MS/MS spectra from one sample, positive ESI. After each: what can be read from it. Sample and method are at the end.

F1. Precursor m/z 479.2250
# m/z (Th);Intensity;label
85.0647;1.1;
113.0595;0.7;
139.0753;1.2;C8H11O2+
168.1020;0.8;
198.1125;2.5;
210.0372;0.8;
359.1824;1.0;
399.2136;1.0;
401.1928;5.4;C21H30NaO6+ (C2H6O3 lost)
417.2245;3.9;C22H34NaO6+ (CH2O3 lost)
425.1924;0.9;
425.2669;1.0;
433.2193;8.4;C22H34NaO7+ (CH2O2 lost)
434.2221;1.4;
438.2250;1.9;
443.2033;4.8;
443.2772;1.3;
444.2063;0.9;
460.2759;0.8;
461.2142;30.2;C23H34NaO8+ (H2O lost)
462.2175;5.0;
479.2242;100.0;C23H36NaO9+ precursor
Annotation: C23H36NaO9+; most likely C23H36O9 as [M+Na]+. No structure assigned. Confidence 0.92. tR 289 s.

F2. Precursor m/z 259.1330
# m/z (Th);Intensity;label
119.0855;9.1;C9H11+ (C7H8O3 lost)
143.0855;8.4;C11H11+ (C5H8O3 lost)
145.0647;6.7;C10H9O+ (C6H10O2 lost)
157.1010;14.2;C12H13+ (C4H6O3 lost)
163.0752;11.8;C10H11O2+ (C6H8O lost)
171.0803;7.4;C12H11O+ (C4H8O2 lost)
171.1166;16.5;C13H15+ (C3H4O3 lost)
185.0962;9.5;C13H13O+ (C3H6O2 lost)
185.1322;16.2;C14H17+ (C2H2O3 lost)
195.1167;19.0;C15H15+ (CH2O2 + H2O lost)
198.1034;7.5;
199.1116;38.9;C14H15O+ (C2H4O2 lost)
203.0701;7.1;C12H11O3+ (C4H8 lost)
213.1272;100.0;C15H17O+ (CH2O2 lost)
214.1309;8.9;
223.1116;10.2;C16H15O+ (2 H2O lost)
226.0931;6.9;
231.0648;18.1;
231.1376;13.8;C15H19O2+ (CO lost)
241.1221;72.6;C16H17O2+ (H2O lost)
242.1254;6.8;
259.1324;84.8;C16H19O3+ precursor
Annotation: Ion formula C16H19O3+; adduct and structure open. Confidence 1.00. tR 250 s.

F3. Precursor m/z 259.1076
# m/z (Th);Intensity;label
130.0651;26.2;C9H8N+ (C5H7NO3 lost)
144.0806;9.6;C10H10N+ (C4H5NO3 lost)
154.0649;5.4;C11H8N+ (C3H7NO3 lost)
156.0807;100.0;C11H10N+ (C3H5NO3 lost)
157.0841;5.6;
171.0918;14.6;C11H11N2+ (C3H4O3 lost)
172.0989;4.1;
173.1073;81.0;C11H13N2+ (C3H2O3 lost)
174.1111;4.0;
198.0908;5.9;C13H12NO+ (CH3NO2 lost)
199.0867;16.7;C12H11N2O+ (C2H4O2 lost)
199.1118;4.3;
200.0708;8.7;C12H10NO2+ (C2H5NO lost)
203.0702;6.4;C12H11O3+ (C2H4N2 lost)
213.1024;6.4;C13H13N2O+ (CH2O2 lost)
213.1273;7.9;
215.1179;40.8;C13H15N2O+ (CO2 lost)
217.0974;5.8;C12H13N2O2+ (C2H2O lost)
226.0910;5.3;
230.0893;5.2;
231.0653;18.0;
241.1223;5.4;
Annotation: C14H15N2O3+; most likely C14H14N2O3 as [M+H]+. No structure assigned. Confidence 0.89. tR 232 s.

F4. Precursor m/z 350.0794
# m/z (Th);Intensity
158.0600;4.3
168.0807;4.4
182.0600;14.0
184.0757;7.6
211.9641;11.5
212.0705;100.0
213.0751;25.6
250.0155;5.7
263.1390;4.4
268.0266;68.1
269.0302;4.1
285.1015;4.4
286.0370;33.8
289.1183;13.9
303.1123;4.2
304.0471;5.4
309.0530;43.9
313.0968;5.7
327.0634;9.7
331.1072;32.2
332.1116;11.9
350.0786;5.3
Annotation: Not annotated. tR 188 s.

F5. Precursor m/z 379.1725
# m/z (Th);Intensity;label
81.0698;2.7;C6H9+
95.0490;2.4;
95.0855;2.1;
107.0854;2.7;C8H11+
109.1012;2.6;C8H13+
119.0854;2.4;
121.1010;1.9;
123.0440;4.4;C7H7O2+
133.1011;2.1;
145.1011;2.8;C11H13+
147.1166;2.0;
161.0959;2.9;C11H13O+
201.0907;2.2;
203.1429;3.6;C14H19O+ (C4H9NaO6 lost)
297.1840;2.6;
315.1950;3.5;
325.1790;3.7;
343.1893;9.2;
361.1617;62.3;C18H26NaO6+ (H2O lost)
361.2001;5.2;
362.1651;7.2;
379.1721;100.0;C18H28NaO7+ precursor
Annotation: C18H28NaO7+; most likely C18H28O7 as [M+Na]+. No structure assigned. Confidence 0.93. tR 210 s.

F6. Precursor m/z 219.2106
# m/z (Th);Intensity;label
55.0545;5.6;C4H7+ (C12H20 lost)
57.0701;7.8;C4H9+ (C12H18 lost)
67.0543;4.5;C5H7+ (C11H20 lost)
69.0699;12.0;C5H9+ (C11H18 lost)
81.0698;17.4;C6H9+ (C10H18 lost)
83.0855;9.4;C6H11+ (C10H16 lost)
93.0698;12.9;C7H9+ (C9H18 lost)
95.0854;38.2;C7H11+ (C9H16 lost)
97.1011;18.6;C7H13+ (C9H14 lost)
107.0854;23.6;C8H11+ (C8H16 lost)
109.1011;48.6;C8H13+ (C8H14 lost)
121.1011;19.8;
123.1167;28.6;C9H15+ (C7H12 lost)
135.1167;16.1;C10H15+ (C6H12 lost)
137.1324;36.6;C10H17+ (C6H10 lost)
145.1011;6.1;
149.1323;100.0;C11H17+ (C5H10 lost)
150.1357;5.2;
163.1479;41.4;C12H19+ (C4H8 lost)
177.1636;6.8;C13H21+ (C3H6 lost)
201.1637;5.6;
219.2104;51.7;C16H27+ precursor
Annotation: Ion formula C16H27+; adduct and structure open. Confidence 1.00. tR 297 s.

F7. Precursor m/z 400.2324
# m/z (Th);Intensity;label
120.0443;8.5;
133.1011;6.1;
157.1012;6.9;C12H13+
161.0959;24.9;C11H13O+
162.0546;9.3;C9H8NO2+
175.1117;13.7;C12H15O+
177.1273;18.0;C12H17O+
179.1068;6.9;C11H15O2+
184.0753;6.6;C12H10NO+
202.0860;17.6;C12H12NO2+ (C8H22O5 lost)
203.1064;11.3;C13H15O2+ (C7H19NO5 lost)
204.1013;6.6;C12H14NO2+ (C8H20O5 lost)
243.1359;5.7;
247.1668;20.4;
301.1432;11.0;C18H21O4+ (C2H13NO3 lost)
319.1535;100.0;C18H23O5+ (C2H11NO2 lost)
320.1570;12.7;
321.1223;7.4;
337.1641;35.2;C18H25O6+ (C2H9NO lost)
357.1435;10.1;
365.1480;5.7;
383.1608;8.8;
Annotation: C20H34NO7+; most likely C20H30O7 as [M+NH4]+. No structure assigned. Confidence 0.95. tR 221 s.

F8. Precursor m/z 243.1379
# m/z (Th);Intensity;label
71.0491;8.9;C4H7O+ (C12H12O lost)
97.0647;9.3;C6H9O+ (C10H10O lost)
145.0647;8.2;C10H9O+ (C6H10O lost)
145.1010;5.5;C11H13+ (C5H6O2 lost)
155.0853;5.1;C12H11+ (C4H8O2 lost)
157.1011;3.8;
159.0803;7.5;C11H11O+ (C5H8O lost)
169.1010;5.5;C13H13+ (C3H6O2 lost)
173.0960;100.0;C12H13O+ (C4H6O lost)
174.0993;6.0;
183.0806;6.5;C13H11O+ (C3H8O lost)
183.1167;14.3;C14H15+ (C2H4O2 lost)
187.0753;4.4;C12H11O2+ (C4H8 lost)
187.1116;6.4;C13H15O+ (C3H4O lost)
187.1478;3.4;
197.1324;27.4;C15H17+ (CH2O2 lost)
201.0910;3.1;
201.1274;4.1;C14H17O+ (C2H2O lost)
215.0703;3.1;
215.1429;22.0;C15H19O+ (CO lost)
225.1272;13.6;C16H17O+ (H2O lost)
243.1377;90.1;C16H19O2+ precursor
Annotation: Ion formula C16H19O2+; adduct and structure open. Confidence 1.00. tR 256 s.

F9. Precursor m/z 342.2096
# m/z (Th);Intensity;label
67.0543;12.9;C5H7+
69.0699;22.4;C5H9+
81.0699;100.0;C6H9+
93.0698;26.8;C7H9+
95.0854;62.5;C7H11+
107.0855;29.7;C8H11+
109.1011;50.2;C8H13+
120.9953;30.4;C3H5O3S+
121.1011;48.5;
123.1167;23.0;C9H15+
135.1167;23.7;C10H15+
138.0219;89.6;C3H8NO3S+
145.1010;14.6;C11H13+ (C7H19NO3S lost)
149.1324;38.1;C11H17+ (C7H15NO3S lost)
156.1019;28.1;C8H14NO2+ (C10H18OS lost)
157.1011;14.7;C12H13+ (C6H19NO3S lost)
185.1324;16.0;C14H17+ (C4H15NO3S lost)
229.1584;16.5;C16H21O+ (C2H11NO2S lost)
278.0500;16.0;
297.1847;15.8;
301.1413;14.6;
325.1801;21.4;
Annotation: Tentative composition C18H32NO3S+. Confidence 0.80. tR 302 s.

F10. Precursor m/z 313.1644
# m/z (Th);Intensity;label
69.0699;58.8;C5H9+
95.0855;57.5;C7H11+
97.0647;26.4;C6H9O+
107.0855;100.0;C8H11+
115.0753;75.2;C6H11O2+ (C10H14O4 lost)
135.0803;34.8;C9H11O+ (C7H14O5 lost)
153.0909;97.1;C9H13O2+ (C7H12O4 lost)
161.1323;25.4;C12H17+ (C4H8O6 lost)
189.1273;72.2;C13H17O+ (C3H8O5 lost)
203.1066;21.9;C13H15O2+ (C3H10O4 lost)
213.1272;29.7;C15H17O+ (CH8O5 lost)
217.1221;55.9;C14H17O2+ (C2H8O4 lost)
223.1326;99.0;C13H19O3+ (C3H6O3 lost)
231.1378;79.7;C15H19O2+ (CH6O4 lost)
235.1326;28.3;C14H19O3+ (C2H6O3 lost)
249.1483;35.9;C15H21O3+ (CH2O2 + H2O lost)
250.1072;30.6;
259.1328;69.3;C16H19O3+ (3 H2O lost)
277.1433;79.2;C16H21O4+ (2 H2O lost)
278.1020;23.9;
295.1538;33.4;C16H23O5+ (H2O lost)
313.1624;23.2;C16H25O6+ precursor
Annotation: Precursor ion composition C16H25O6+; no structure assigned. tR 203 s.

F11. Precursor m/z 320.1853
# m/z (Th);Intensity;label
99.0440;3.9;C5H7O2+
119.0854;3.5;C9H11+
123.0441;2.9;
128.0705;5.5;C6H10NO2+ (C12H16O2 lost)
133.1012;3.5;
140.0705;78.8;C7H10NO2+ (C11H16O2 lost)
154.0861;6.3;C8H12NO2+ (C10H14O2 lost)
161.0960;12.9;C11H13O+ (C7H13NO3 lost)
175.1116;3.8;C12H15O+ (C6H11NO3 lost)
179.1066;6.7;C11H15O2+ (C7H11NO2 lost)
203.1063;2.8;
231.0650;16.2;
255.1378;2.8;
257.0445;6.2;
267.1379;4.5;C18H19O2+ (2 H2O + NH3 lost)
283.1326;3.1;
285.1478;6.1;C18H21O3+ (H2O + NH3 lost)
301.1431;3.6;
302.1753;7.5;C18H24NO3+ (H2O lost)
303.0497;17.1;
303.1575;7.0;
320.1856;100.0;C18H26NO4+ precursor
Annotation: Ion formula C18H26NO4+; adduct and structure open. Confidence 0.99. tR 219 s.

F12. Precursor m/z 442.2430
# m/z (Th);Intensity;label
81.0699;17.0;C6H9+
85.0283;22.8;C4H5O2+
85.0647;17.5;C5H9O+
95.0855;34.6;C7H11+
107.0855;16.2;C8H11+
119.0854;19.4;C9H11+
145.1011;32.7;C11H13+
159.1166;18.9;C12H15+
173.0961;25.6;C12H13O+
173.1323;35.2;C13H17+
201.1274;19.9;C14H17O+
219.1377;16.4;C14H19O2+
283.1692;23.1;C19H23O2+ (C3H13NO6 lost)
311.1640;35.6;C20H23O3+ (C2H13NO5 lost)
329.1745;69.5;C20H25O4+ (C2H11NO4 lost)
339.1587;38.2;C21H23O4+ (CH13NO4 lost)
357.1691;100.0;C21H25O5+ (CH11NO3 lost)
361.2007;21.1;C21H29O5+ (CH7NO3 lost)
375.1797;65.9;C21H27O6+ (CH9NO2 lost)
407.2567;21.4;
423.2483;17.8;
425.2674;37.0;
Annotation: C22H36NO8+; most likely C22H32O8 as [M+NH4]+. No structure assigned. Confidence 0.96. tR 293 s.
Possible structures for C22H32O8 [M+NH4]+ (probability): 21% Phoxalone, COC1C(O)C(O)C2OC1(O)CCC(=O)OC(c1ccccc1)C(O)C(C)CC2C; 79% not listed

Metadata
Species: Alternaria
Acquired on: Q Exactive
Sample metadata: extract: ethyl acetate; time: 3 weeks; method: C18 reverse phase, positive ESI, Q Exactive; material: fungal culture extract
Data set: Chemical and Genetic Fungal Diversity
Keywords: LCMS, ALTERNARIA
